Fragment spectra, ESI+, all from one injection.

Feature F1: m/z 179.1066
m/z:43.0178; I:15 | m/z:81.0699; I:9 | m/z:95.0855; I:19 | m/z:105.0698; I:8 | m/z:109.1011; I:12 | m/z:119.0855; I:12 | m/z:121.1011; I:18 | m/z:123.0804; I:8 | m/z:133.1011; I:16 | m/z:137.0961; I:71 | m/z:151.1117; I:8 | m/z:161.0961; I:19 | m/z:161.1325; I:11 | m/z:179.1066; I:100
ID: Composition C11H15O2+; not identified further. Likely class: Organooxygen compounds. Observed at 562 s.
Annotated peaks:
- 43.0178 C2H3O+
- 81.0699 C6H9+ (C5H6O2 lost)
- 95.0855 C7H11+ (C4H4O2 lost)
- 105.0698 C8H9+ (C3H6O2 lost)
- 109.1011 C8H13+ (C3H2O2 lost)
- 119.0855 C9H11+ (C2H4O2 lost)
- 133.1011 C10H13+ (CH2O2 lost)
- 151.1117 C10H15O+ (CO lost)
- 161.0961 C11H13O+ (H2O lost)
- 179.1066 C11H15O2+ precursor

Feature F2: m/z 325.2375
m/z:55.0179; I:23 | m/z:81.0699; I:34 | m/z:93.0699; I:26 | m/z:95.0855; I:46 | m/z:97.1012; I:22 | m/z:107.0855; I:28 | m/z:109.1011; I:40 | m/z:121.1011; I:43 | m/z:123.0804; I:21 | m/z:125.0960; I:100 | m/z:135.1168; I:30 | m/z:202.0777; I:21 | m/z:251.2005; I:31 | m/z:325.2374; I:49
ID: Composition C19H33O4+; not identified further. Observed at 551 s.
Annotated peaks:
- 55.0179 C3H3O+
- 81.0699 C6H9+
- 93.0699 C7H9+
- 95.0855 C7H11+
- 97.1012 C7H13+
- 107.0855 C8H11+
- 109.1011 C8H13+
- 125.0960 C8H13O+
- 135.1168 C10H15+
- 251.2005 C16H27O2+ (C3H6O2 lost)
- 325.2374 C19H33O4+ precursor

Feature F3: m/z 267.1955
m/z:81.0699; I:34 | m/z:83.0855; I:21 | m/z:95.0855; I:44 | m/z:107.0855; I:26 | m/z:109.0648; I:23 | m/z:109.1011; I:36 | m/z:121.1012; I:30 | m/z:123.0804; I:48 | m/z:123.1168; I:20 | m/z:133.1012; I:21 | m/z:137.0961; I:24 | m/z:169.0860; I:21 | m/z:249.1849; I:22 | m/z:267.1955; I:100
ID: Composition C16H27O3+; not identified further. Observed at 562 s.
Annotated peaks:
- 81.0699 C6H9+
- 83.0855 C6H11+
- 95.0855 C7H11+
- 107.0855 C8H11+
- 109.0648 C7H9O+
- 109.1011 C8H13+
- 133.1012 C10H13+
- 169.0860 C9H13O3+ (C7H14 lost)
- 249.1849 C16H25O2+ (H2O lost)
- 267.1955 C16H27O3+ precursor

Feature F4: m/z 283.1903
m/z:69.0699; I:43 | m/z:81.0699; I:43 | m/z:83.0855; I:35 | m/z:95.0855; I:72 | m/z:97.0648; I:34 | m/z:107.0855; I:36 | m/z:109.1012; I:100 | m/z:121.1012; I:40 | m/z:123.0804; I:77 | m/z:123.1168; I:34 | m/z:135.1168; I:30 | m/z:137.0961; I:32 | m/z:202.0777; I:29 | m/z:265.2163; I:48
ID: Composition C16H27O4+; not identified further. Observed at 563 s.
Annotated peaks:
- 69.0699 C5H9+
- 81.0699 C6H9+
- 83.0855 C6H11+
- 95.0855 C7H11+
- 97.0648 C6H9O+
- 107.0855 C8H11+
- 109.1012 C8H13+
- 135.1168 C10H15+

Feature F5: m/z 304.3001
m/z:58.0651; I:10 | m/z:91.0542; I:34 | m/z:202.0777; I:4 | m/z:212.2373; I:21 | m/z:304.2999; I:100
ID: [M]+ of C21H38N: Benzododecinium, CCCCCCCCCCCC[N+](C)(C)Cc1ccccc1, or an isomer much like it. Likely class: Benzene and substituted derivatives. Observed at 564 s.
Chance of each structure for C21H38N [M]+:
- Benzododecinium, CCCCCCCCCCCC[N+](C)(C)Cc1ccccc1 97%
- other 3%
Annotated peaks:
- 58.0651 C3H8N+
- 91.0542 C7H7+
- 212.2373 C14H30N+ (C7H8 lost)
- 304.2999 C21H38N+ precursor

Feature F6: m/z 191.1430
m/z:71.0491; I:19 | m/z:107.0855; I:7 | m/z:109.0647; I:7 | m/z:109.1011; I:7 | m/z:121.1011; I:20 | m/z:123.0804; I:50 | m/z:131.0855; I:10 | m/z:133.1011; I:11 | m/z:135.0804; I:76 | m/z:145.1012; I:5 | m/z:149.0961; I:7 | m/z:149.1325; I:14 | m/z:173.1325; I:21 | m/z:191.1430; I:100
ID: Composition C13H19O+; not identified further. Observed at 566 s.
Chance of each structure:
- 4-(2,6,6-trimethylcyclohex-2-en-1-ylidene)but-3-en-2-one, CC(=O)C=C=C1C(C)=CCCC1(C)C as [M+H]+ 13%
- hydroxy-beta-ionone, CC(=O)C=CC1=C(C)CC(O)CC1(C)C as [M+H-H2O]+ 6%
- other 81%
Annotated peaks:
- 71.0491 C4H7O+
- 107.0855 C8H11+ (C5H8O lost)
- 109.0647 C7H9O+ (C6H10 lost)
- 109.1011 C8H13+ (C5H6O lost)
- 131.0855 C10H11+ (C3H8O lost)
- 133.1011 C10H13+ (C3H6O lost)
- 135.0804 C9H11O+ (C4H8 lost)
- 145.1012 C11H13+ (C2H6O lost)
- 149.0961 C10H13O+ (C3H6 lost)
- 149.1325 C11H17+ (C2H2O lost)
- 173.1325 C13H17+ (H2O lost)
- 191.1430 C13H19O+ precursor

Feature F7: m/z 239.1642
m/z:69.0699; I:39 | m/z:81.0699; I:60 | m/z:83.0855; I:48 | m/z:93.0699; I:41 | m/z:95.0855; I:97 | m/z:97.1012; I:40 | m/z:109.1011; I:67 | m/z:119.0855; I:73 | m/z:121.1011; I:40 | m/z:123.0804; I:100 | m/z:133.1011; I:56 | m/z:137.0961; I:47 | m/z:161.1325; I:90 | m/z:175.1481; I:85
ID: Composition C14H23O3+; not identified further. Observed at 565 s.
Annotated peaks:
- 69.0699 C5H9+
- 81.0699 C6H9+
- 83.0855 C6H11+
- 93.0699 C7H9+
- 95.0855 C7H11+
- 97.1012 C7H13+
- 109.1011 C8H13+
- 119.0855 C9H11+
- 133.1011 C10H13+
- 161.1325 C12H17+ (C2H6O3 lost)
- 175.1481 C13H19+ (CH2O2 + H2O lost)

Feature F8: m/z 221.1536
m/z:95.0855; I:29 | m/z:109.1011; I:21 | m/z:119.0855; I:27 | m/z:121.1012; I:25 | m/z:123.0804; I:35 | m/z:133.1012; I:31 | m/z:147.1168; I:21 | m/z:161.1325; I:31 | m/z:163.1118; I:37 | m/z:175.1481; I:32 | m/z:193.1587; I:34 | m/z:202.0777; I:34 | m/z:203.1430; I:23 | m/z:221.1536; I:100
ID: Composition C14H21O2+; not identified further. Observed at 565 s.
Annotated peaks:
- 95.0855 C7H11+
- 109.1011 C8H13+
- 119.0855 C9H11+
- 133.1012 C10H13+ (C4H8O2 lost)
- 147.1168 C11H15+ (C3H6O2 lost)
- 161.1325 C12H17+ (C2H4O2 lost)
- 163.1118 C11H15O+ (C3H6O lost)
- 175.1481 C13H19+ (CH2O2 lost)
- 193.1587 C13H21O+ (CO lost)
- 203.1430 C14H19O+ (H2O lost)
- 221.1536 C14H21O2+ precursor

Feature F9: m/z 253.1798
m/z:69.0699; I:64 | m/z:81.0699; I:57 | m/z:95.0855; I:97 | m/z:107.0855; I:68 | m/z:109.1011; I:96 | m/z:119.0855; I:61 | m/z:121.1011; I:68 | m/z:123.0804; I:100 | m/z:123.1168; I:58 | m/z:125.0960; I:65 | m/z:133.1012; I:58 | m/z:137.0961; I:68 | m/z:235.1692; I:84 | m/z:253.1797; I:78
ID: Composition C15H25O3+; not identified further. Observed at 567 s.
Annotated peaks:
- 69.0699 C5H9+
- 81.0699 C6H9+
- 95.0855 C7H11+
- 107.0855 C8H11+
- 109.1011 C8H13+
- 119.0855 C9H11+
- 125.0960 C8H13O+
- 133.1012 C10H13+
- 235.1692 C15H23O2+ (H2O lost)
- 253.1797 C15H25O3+ precursor

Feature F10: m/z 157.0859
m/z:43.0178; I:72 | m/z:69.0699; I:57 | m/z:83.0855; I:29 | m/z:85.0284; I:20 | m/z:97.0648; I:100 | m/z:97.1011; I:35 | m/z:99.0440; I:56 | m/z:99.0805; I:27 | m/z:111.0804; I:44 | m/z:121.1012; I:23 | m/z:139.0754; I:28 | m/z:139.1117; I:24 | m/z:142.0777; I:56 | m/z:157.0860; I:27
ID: Composition C8H13O3+; not identified further. Observed at 562 s.
Annotated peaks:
- 43.0178 C2H3O+
- 69.0699 C5H9+ (C3H4O3 lost)
- 83.0855 C6H11+ (C2H2O3 lost)
- 85.0284 C4H5O2+ (C4H8O lost)
- 97.0648 C6H9O+ (C2H4O2 lost)
- 99.0440 C5H7O2+ (C3H6O lost)
- 99.0805 C6H11O+ (C2H2O2 lost)
- 111.0804 C7H11O+ (CH2O2 lost)
- 139.0754 C8H11O2+ (H2O lost)
- 157.0860 C8H13O3+ precursor

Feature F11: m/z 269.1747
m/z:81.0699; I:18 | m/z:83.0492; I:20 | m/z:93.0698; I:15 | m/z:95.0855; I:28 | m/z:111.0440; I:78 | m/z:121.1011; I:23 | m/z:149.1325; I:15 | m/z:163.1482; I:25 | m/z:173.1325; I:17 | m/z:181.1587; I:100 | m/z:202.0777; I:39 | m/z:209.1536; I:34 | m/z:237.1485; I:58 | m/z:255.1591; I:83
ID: Composition C15H25O4+; not identified further. Observed at 568 s.
Annotated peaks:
- 81.0699 C6H9+
- 83.0492 C5H7O+
- 93.0698 C7H9+
- 95.0855 C7H11+
- 111.0440 C6H7O2+
- 149.1325 C11H17+
- 163.1482 C12H19+
- 173.1325 C13H17+ (C2H8O4 lost)
- 181.1587 C12H21O+ (C3H4O3 lost)
- 209.1536 C13H21O2+ (C2H4O2 lost)
- 237.1485 C14H21O3+ (CH4O lost)
- 255.1591 C14H23O4+ (CH2 lost)

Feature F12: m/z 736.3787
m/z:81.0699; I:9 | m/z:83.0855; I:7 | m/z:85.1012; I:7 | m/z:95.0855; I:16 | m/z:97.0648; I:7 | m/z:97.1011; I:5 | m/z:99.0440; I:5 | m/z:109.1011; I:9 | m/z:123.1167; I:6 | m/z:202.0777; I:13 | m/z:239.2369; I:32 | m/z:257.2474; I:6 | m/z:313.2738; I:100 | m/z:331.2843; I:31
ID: Formula only (level 4): ion C29H56F2N5O14+; adduct uncertain. Observed at 572 s.
Annotated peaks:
- 81.0699 C6H9+
- 83.0855 C6H11+
- 85.1012 C6H13+
- 95.0855 C7H11+
- 97.0648 C6H9O+
- 97.1011 C7H13+
- 99.0440 C5H7O2+
- 109.1011 C8H13+
- 239.2369 C16H31O+
- 257.2474 C16H33O2+
- 313.2738 C19H37O3+
- 331.2843 C19H39O4+

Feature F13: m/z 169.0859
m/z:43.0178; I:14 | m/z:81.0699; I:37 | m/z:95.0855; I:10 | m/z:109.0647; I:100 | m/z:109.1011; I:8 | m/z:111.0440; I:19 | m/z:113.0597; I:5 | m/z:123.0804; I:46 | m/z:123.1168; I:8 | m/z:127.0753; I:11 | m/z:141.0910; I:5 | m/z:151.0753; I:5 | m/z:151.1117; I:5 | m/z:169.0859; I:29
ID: Composition C9H13O3+; not identified further. Observed at 561 s.
Annotated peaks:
- 43.0178 C2H3O+
- 81.0699 C6H9+ (C3H4O3 lost)
- 95.0855 C7H11+ (C2H2O3 lost)
- 109.0647 C7H9O+ (C2H4O2 lost)
- 111.0440 C6H7O2+ (C3H6O lost)
- 113.0597 C6H9O2+ (C3H4O lost)
- 127.0753 C7H11O2+ (C2H2O lost)
- 141.0910 C8H13O2+ (CO lost)
- 151.0753 C9H11O2+ (H2O lost)
- 169.0859 C9H13O3+ precursor

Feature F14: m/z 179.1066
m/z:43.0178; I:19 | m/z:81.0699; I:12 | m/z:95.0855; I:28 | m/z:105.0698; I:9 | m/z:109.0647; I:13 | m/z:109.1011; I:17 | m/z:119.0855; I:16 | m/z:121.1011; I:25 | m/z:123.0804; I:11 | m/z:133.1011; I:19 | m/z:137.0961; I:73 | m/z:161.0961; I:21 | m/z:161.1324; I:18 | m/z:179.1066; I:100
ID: Composition C11H15O2+; not identified further. Likely class: Organooxygen compounds. Observed at 570 s.
Annotated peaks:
- 43.0178 C2H3O+
- 81.0699 C6H9+ (C5H6O2 lost)
- 95.0855 C7H11+ (C4H4O2 lost)
- 105.0698 C8H9+ (C3H6O2 lost)
- 109.0647 C7H9O+ (C4H6O lost)
- 109.1011 C8H13+ (C3H2O2 lost)
- 119.0855 C9H11+ (C2H4O2 lost)
- 133.1011 C10H13+ (CH2O2 lost)
- 161.0961 C11H13O+ (H2O lost)
- 179.1066 C11H15O2+ precursor

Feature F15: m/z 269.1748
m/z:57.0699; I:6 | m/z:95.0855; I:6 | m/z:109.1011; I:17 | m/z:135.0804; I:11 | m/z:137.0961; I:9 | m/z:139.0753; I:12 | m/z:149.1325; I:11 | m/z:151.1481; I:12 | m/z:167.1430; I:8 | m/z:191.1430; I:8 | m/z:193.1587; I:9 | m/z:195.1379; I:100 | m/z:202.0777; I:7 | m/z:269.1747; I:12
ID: Likely formula C15H24O4 ([M+H]+, ion C15H25O4+). Observed at 553 s.
Annotated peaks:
- 57.0699 C4H9+
- 95.0855 C7H11+
- 109.1011 C8H13+
- 135.0804 C9H11O+
- 139.0753 C8H11O2+
- 149.1325 C11H17+
- 151.1481 C11H19+
- 167.1430 C11H19O+
- 191.1430 C13H19O+ (C2H6O3 lost)
- 193.1587 C13H21O+ (C2H4O3 lost)
- 195.1379 C12H19O2+ (C3H6O2 lost)
- 269.1747 C15H25O4+ precursor

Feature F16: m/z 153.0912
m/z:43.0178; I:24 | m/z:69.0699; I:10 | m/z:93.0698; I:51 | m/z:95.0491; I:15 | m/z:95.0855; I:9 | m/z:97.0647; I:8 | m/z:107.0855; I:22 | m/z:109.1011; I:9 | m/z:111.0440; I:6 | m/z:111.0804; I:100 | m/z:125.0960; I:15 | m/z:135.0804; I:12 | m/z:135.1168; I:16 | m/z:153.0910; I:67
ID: Composition C9H13O2+; not identified further. Observed at 571 s.
Annotated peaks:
- 43.0178 C2H3O+
- 69.0699 C5H9+ (C4H4O2 lost)
- 93.0698 C7H9+ (C2H4O2 lost)
- 95.0491 C6H7O+ (C3H6O lost)
- 95.0855 C7H11+ (C2H2O2 lost)
- 97.0647 C6H9O+ (C3H4O lost)
- 107.0855 C8H11+ (CH2O2 lost)
- 109.1011 C8H13+ (CO2 lost)
- 111.0440 C6H7O2+ (C3H6 lost)
- 111.0804 C7H11O+ (C2H2O lost)
- 125.0960 C8H13O+ (CO lost)
- 135.0804 C9H11O+ (H2O lost)
- 153.0910 C9H13O2+ precursor

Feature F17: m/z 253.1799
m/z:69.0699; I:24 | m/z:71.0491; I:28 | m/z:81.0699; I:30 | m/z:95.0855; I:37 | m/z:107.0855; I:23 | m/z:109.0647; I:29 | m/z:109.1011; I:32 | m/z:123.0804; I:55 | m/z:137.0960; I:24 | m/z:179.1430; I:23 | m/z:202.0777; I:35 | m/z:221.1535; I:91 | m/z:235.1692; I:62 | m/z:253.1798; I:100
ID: Composition C15H25O3+; not identified further. Observed at 558 s.
Annotated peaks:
- 69.0699 C5H9+
- 71.0491 C4H7O+
- 81.0699 C6H9+
- 95.0855 C7H11+
- 107.0855 C8H11+
- 109.0647 C7H9O+
- 109.1011 C8H13+
- 179.1430 C12H19O+ (C3H6O2 lost)
- 221.1535 C14H21O2+ (CH4O lost)
- 235.1692 C15H23O2+ (H2O lost)
- 253.1798 C15H25O3+ precursor

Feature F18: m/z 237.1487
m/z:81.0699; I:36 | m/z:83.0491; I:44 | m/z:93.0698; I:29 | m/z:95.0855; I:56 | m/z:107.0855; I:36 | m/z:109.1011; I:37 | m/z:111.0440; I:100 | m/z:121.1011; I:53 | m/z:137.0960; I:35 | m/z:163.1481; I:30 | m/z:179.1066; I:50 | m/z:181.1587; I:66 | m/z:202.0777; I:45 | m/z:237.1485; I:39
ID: Composition C14H21O3+; not identified further. Observed at 569 s.
Annotated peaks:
- 81.0699 C6H9+
- 83.0491 C5H7O+
- 93.0698 C7H9+
- 95.0855 C7H11+
- 107.0855 C8H11+
- 109.1011 C8H13+
- 111.0440 C6H7O2+
- 163.1481 C12H19+ (C2H2O3 lost)
- 179.1066 C11H15O2+ (C3H6O lost)
- 181.1587 C12H21O+ (C2O2 lost)
- 237.1485 C14H21O3+ precursor

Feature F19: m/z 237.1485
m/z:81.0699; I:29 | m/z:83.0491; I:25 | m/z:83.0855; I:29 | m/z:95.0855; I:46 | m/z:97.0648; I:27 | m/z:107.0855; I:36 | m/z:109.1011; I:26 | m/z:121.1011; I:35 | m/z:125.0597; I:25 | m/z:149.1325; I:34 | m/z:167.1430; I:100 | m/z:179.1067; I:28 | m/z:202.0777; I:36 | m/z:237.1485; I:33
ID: Composition C14H21O3+; not identified further. Observed at 557 s.
Annotated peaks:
- 81.0699 C6H9+
- 83.0491 C5H7O+
- 83.0855 C6H11+
- 95.0855 C7H11+
- 97.0648 C6H9O+
- 107.0855 C8H11+
- 109.1011 C8H13+
- 125.0597 C7H9O2+
- 149.1325 C11H17+ (C3H4O3 lost)
- 167.1430 C11H19O+ (C3H2O2 lost)
- 179.1067 C11H15O2+ (C3H6O lost)
- 237.1485 C14H21O3+ precursor

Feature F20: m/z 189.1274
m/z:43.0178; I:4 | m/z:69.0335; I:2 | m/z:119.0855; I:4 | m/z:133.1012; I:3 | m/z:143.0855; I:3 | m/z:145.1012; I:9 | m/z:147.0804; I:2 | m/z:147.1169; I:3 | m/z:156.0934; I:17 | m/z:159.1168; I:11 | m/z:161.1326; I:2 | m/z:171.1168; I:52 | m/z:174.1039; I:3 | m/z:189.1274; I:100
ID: Composition C13H17O+; not identified further. Observed at 554 s.
Annotated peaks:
- 43.0178 C2H3O+
- 69.0335 C4H5O+
- 119.0855 C9H11+ (C4H6O lost)
- 133.1012 C10H13+ (C3H4O lost)
- 143.0855 C11H11+ (C2H6O lost)
- 145.1012 C11H13+ (C2H4O lost)
- 147.1169 C11H15+ (C2H2O lost)
- 156.0934 C12H12+•
- 159.1168 C12H15+ (CH2O lost)
- 171.1168 C13H15+ (H2O lost)
- 189.1274 C13H17O+ precursor

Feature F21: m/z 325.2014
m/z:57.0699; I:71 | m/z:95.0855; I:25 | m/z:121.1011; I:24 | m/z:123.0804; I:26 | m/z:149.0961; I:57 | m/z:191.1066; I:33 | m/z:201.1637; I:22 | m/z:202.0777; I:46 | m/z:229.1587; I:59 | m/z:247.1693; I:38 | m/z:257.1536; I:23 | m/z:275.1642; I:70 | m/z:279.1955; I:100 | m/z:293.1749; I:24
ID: Composition C18H29O5+; not identified further. Observed at 567 s.
Annotated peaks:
- 57.0699 C4H9+
- 95.0855 C7H11+
- 149.0961 C10H13O+
- 191.1066 C12H15O2+
- 201.1637 C15H21+
- 229.1587 C16H21O+ (C2H8O4 lost)
- 247.1693 C16H23O2+ (C2H6O3 lost)
- 257.1536 C17H21O2+ (CH8O3 lost)
- 275.1642 C17H23O3+ (CH6O2 lost)
- 279.1955 C17H27O3+ (CH2O2 lost)
- 293.1749 C17H25O4+ (CH4O lost)

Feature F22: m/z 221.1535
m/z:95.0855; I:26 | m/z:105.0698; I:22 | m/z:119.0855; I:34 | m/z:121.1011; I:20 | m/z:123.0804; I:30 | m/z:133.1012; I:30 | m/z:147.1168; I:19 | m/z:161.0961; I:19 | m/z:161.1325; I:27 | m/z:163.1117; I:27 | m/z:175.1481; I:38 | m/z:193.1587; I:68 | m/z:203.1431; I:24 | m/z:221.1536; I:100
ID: Composition C14H21O2+; not identified further. Observed at 557 s.
Annotated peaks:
- 95.0855 C7H11+
- 105.0698 C8H9+
- 119.0855 C9H11+
- 133.1012 C10H13+ (C4H8O2 lost)
- 147.1168 C11H15+ (C3H6O2 lost)
- 161.0961 C11H13O+ (C3H8O lost)
- 161.1325 C12H17+ (C2H4O2 lost)
- 163.1117 C11H15O+ (C3H6O lost)
- 175.1481 C13H19+ (CH2O2 lost)
- 193.1587 C13H21O+ (CO lost)
- 203.1431 C14H19O+ (H2O lost)
- 221.1536 C14H21O2+ precursor

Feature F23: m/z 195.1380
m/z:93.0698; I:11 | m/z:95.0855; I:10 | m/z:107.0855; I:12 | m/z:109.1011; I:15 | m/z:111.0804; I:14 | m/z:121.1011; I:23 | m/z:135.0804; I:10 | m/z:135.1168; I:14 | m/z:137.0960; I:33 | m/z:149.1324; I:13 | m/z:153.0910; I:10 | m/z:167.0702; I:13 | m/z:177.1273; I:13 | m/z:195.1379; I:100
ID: Composition C12H19O2+; not identified further. Observed at 554 s.
Annotated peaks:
- 93.0698 C7H9+
- 95.0855 C7H11+
- 107.0855 C8H11+ (C4H8O2 lost)
- 109.1011 C8H13+ (C4H6O2 lost)
- 111.0804 C7H11O+ (C5H8O lost)
- 135.0804 C9H11O+ (C3H8O lost)
- 135.1168 C10H15+ (C2H4O2 lost)
- 149.1324 C11H17+ (CH2O2 lost)
- 153.0910 C9H13O2+ (C3H6 lost)
- 177.1273 C12H17O+ (H2O lost)
- 195.1379 C12H19O2+ precursor

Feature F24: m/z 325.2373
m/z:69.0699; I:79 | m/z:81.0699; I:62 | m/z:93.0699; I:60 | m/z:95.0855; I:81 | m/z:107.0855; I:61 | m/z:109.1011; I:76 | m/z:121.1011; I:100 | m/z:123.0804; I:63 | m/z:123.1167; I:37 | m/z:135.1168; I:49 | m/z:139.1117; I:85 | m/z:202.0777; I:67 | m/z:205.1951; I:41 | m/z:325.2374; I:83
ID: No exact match. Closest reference: FA 18:1;O2 ([M+H-H2O]+ 297.2424), shifted by +27.9949 (+CO). That gives C19H33O4+. The scaffold is a hypothesis. Observed at 558 s.
Annotated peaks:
- 69.0699 C5H9+
- 81.0699 C6H9+
- 93.0699 C7H9+
- 95.0855 C7H11+
- 107.0855 C8H11+
- 109.1011 C8H13+
- 135.1168 C10H15+
- 139.1117 C9H15O+
- 325.2374 C19H33O4+ precursor

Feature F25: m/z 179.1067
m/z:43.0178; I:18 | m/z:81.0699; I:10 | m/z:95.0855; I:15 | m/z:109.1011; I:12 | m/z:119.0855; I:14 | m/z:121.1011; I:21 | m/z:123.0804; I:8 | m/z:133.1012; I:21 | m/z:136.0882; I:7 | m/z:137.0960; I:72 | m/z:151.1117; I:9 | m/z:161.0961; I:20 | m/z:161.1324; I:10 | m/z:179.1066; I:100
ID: Likely formula C11H14O2 ([M+H]+, ion C11H15O2+). Likely class: Organooxygen compounds. Observed at 553 s.
Chance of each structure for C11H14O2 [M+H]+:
- 3-acetyl-2,4,4-trimethylcyclohexa-2,5-dien-1-one, CC(=O)C1=C(C)C(=O)C=CC1(C)C 16%
- 2,6-dimethyl-6-(2-oxopropyl)cyclohexa-2,4-dien-1-one, CC(=O)CC1(C)C=CC=C(C)C1=O 10%
- 5-acetyl-4,6,6-trimethylcyclohexa-2,4-dien-1-one, CC(=O)C1=C(C)C=CC(=O)C1(C)C 7%
- other 67%
Annotated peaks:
- 43.0178 C2H3O+
- 81.0699 C6H9+ (C5H6O2 lost)
- 95.0855 C7H11+ (C4H4O2 lost)
- 109.1011 C8H13+ (C3H2O2 lost)
- 119.0855 C9H11+ (C2H4O2 lost)
- 133.1012 C10H13+ (CH2O2 lost)
- 136.0882 C9H12O+•
- 151.1117 C10H15O+ (CO lost)
- 161.0961 C11H13O+ (H2O lost)
- 179.1066 C11H15O2+ precursor

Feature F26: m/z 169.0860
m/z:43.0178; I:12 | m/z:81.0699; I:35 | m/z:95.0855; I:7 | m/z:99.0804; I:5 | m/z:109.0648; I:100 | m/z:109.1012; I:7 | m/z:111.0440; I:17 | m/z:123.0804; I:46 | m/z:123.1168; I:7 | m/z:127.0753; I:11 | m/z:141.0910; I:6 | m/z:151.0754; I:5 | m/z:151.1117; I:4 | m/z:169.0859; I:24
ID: Composition C9H13O3+; not identified further. Observed at 567 s.
Annotated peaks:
- 43.0178 C2H3O+
- 81.0699 C6H9+ (C3H4O3 lost)
- 95.0855 C7H11+ (C2H2O3 lost)
- 99.0804 C6H11O+ (C3H2O2 lost)
- 109.0648 C7H9O+ (C2H4O2 lost)
- 111.0440 C6H7O2+ (C3H6O lost)
- 127.0753 C7H11O2+ (C2H2O lost)
- 141.0910 C8H13O2+ (CO lost)
- 151.0754 C9H11O2+ (H2O lost)
- 169.0859 C9H13O3+ precursor

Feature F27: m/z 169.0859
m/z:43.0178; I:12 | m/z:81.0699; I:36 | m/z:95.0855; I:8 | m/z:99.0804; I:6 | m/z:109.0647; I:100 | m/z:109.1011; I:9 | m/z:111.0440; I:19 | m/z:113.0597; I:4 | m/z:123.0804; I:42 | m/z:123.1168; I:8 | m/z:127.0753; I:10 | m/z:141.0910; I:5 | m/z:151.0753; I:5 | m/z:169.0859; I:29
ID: Composition C9H13O3+; not identified further. Observed at 552 s.
Annotated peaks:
- 43.0178 C2H3O+
- 81.0699 C6H9+ (C3H4O3 lost)
- 95.0855 C7H11+ (C2H2O3 lost)
- 99.0804 C6H11O+ (C3H2O2 lost)
- 109.0647 C7H9O+ (C2H4O2 lost)
- 111.0440 C6H7O2+ (C3H6O lost)
- 113.0597 C6H9O2+ (C3H4O lost)
- 127.0753 C7H11O2+ (C2H2O lost)
- 141.0910 C8H13O2+ (CO lost)
- 151.0753 C9H11O2+ (H2O lost)
- 169.0859 C9H13O3+ precursor

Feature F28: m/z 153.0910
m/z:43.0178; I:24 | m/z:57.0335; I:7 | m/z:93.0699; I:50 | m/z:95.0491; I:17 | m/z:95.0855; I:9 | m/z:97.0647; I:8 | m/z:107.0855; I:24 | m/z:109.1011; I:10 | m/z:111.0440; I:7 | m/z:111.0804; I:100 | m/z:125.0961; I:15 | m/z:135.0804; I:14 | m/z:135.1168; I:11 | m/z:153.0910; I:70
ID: Composition C9H13O2+; not identified further. Observed at 555 s.
Annotated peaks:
- 43.0178 C2H3O+
- 57.0335 C3H5O+ (C6H8O lost)
- 93.0699 C7H9+ (C2H4O2 lost)
- 95.0491 C6H7O+ (C3H6O lost)
- 95.0855 C7H11+ (C2H2O2 lost)
- 97.0647 C6H9O+ (C3H4O lost)
- 107.0855 C8H11+ (CH2O2 lost)
- 109.1011 C8H13+ (CO2 lost)
- 111.0440 C6H7O2+ (C3H6 lost)
- 111.0804 C7H11O+ (C2H2O lost)
- 125.0961 C8H13O+ (CO lost)
- 135.0804 C9H11O+ (H2O lost)
- 153.0910 C9H13O2+ precursor

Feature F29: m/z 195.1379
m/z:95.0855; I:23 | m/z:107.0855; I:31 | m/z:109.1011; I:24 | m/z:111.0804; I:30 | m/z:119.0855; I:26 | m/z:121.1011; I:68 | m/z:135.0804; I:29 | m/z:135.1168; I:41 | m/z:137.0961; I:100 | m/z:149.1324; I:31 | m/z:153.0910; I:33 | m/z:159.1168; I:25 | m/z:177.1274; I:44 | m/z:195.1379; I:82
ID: Composition C12H19O2+; not identified further. Observed at 567 s.
Annotated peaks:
- 95.0855 C7H11+
- 107.0855 C8H11+ (C4H8O2 lost)
- 109.1011 C8H13+ (C4H6O2 lost)
- 111.0804 C7H11O+ (C5H8O lost)
- 119.0855 C9H11+ (C3H8O2 lost)
- 135.0804 C9H11O+ (C3H8O lost)
- 135.1168 C10H15+ (C2H4O2 lost)
- 149.1324 C11H17+ (CH2O2 lost)
- 153.0910 C9H13O2+ (C3H6 lost)
- 159.1168 C12H15+ (2 H2O lost)
- 177.1274 C12H17O+ (H2O lost)
- 195.1379 C12H19O2+ precursor

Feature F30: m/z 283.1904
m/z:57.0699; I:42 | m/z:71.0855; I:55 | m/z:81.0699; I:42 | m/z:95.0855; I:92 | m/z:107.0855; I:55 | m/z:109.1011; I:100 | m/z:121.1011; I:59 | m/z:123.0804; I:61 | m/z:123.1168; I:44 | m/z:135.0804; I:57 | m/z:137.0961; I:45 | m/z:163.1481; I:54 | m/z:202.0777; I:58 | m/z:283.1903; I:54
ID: Composition C16H27O4+; not identified further. Observed at 572 s.
Annotated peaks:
- 57.0699 C4H9+
- 71.0855 C5H11+
- 81.0699 C6H9+
- 95.0855 C7H11+
- 107.0855 C8H11+
- 109.1011 C8H13+
- 135.0804 C9H11O+
- 163.1481 C12H19+
- 283.1903 C16H27O4+ precursor

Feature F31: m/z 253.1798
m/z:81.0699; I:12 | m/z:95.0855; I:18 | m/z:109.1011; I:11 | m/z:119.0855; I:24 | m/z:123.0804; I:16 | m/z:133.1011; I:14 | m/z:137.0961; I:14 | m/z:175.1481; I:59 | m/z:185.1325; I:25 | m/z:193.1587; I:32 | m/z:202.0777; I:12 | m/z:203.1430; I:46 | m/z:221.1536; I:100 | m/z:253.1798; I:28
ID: Composition C15H25O3+; not identified further. Observed at 552 s.
Annotated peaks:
- 81.0699 C6H9+
- 95.0855 C7H11+
- 109.1011 C8H13+
- 119.0855 C9H11+
- 133.1011 C10H13+
- 175.1481 C13H19+ (C2H6O3 lost)
- 185.1325 C14H17+ (CH8O3 lost)
- 193.1587 C13H21O+ (C2H4O2 lost)
- 203.1430 C14H19O+ (CH6O2 lost)
- 221.1536 C14H21O2+ (CH4O lost)
- 253.1798 C15H25O3+ precursor

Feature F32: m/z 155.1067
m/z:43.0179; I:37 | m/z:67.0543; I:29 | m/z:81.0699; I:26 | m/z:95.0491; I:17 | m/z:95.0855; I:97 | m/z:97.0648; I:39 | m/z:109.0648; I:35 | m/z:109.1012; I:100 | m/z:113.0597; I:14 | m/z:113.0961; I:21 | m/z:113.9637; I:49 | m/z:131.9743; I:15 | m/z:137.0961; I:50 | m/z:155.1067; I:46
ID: Likely formula C9H14O2 ([M+H]+, ion C9H15O2+). Observed at 566 s.
Annotated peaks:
- 43.0179 C2H3O+
- 67.0543 C5H7+ (C4H8O2 lost)
- 81.0699 C6H9+ (C3H6O2 lost)
- 95.0491 C6H7O+ (C3H8O lost)
- 95.0855 C7H11+ (C2H4O2 lost)
- 97.0648 C6H9O+ (C3H6O lost)
- 109.0648 C7H9O+ (C2H6O lost)
- 109.1012 C8H13+ (CH2O2 lost)
- 113.0597 C6H9O2+ (C3H6 lost)
- 113.0961 C7H13O+ (C2H2O lost)
- 155.1067 C9H15O2+ precursor

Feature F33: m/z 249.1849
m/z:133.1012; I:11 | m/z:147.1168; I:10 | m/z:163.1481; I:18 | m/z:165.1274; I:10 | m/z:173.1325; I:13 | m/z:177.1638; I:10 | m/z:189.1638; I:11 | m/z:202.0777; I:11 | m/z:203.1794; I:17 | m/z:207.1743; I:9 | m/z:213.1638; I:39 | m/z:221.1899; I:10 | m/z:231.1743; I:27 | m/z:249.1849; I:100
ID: Composition C16H25O2+; not identified further. Observed at 561 s.
Annotated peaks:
- 133.1012 C10H13+
- 147.1168 C11H15+
- 163.1481 C12H19+ (C4H6O2 lost)
- 165.1274 C11H17O+ (C5H8O lost)
- 173.1325 C13H17+ (C3H8O2 lost)
- 177.1638 C13H21+ (C3H4O2 lost)
- 189.1638 C14H21+ (C2H4O2 lost)
- 203.1794 C15H23+ (CH2O2 lost)
- 207.1743 C14H23O+ (C2H2O lost)
- 213.1638 C16H21+ (2 H2O lost)
- 221.1899 C15H25O+ (CO lost)
- 231.1743 C16H23O+ (H2O lost)
- 249.1849 C16H25O2+ precursor

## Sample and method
MS platform: Orbitrap Exploris 120
Preparation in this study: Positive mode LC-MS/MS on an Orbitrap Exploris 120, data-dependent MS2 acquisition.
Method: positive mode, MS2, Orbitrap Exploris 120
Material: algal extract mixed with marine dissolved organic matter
Project: DOM Interlab LCMS Study - Lab 19
Repository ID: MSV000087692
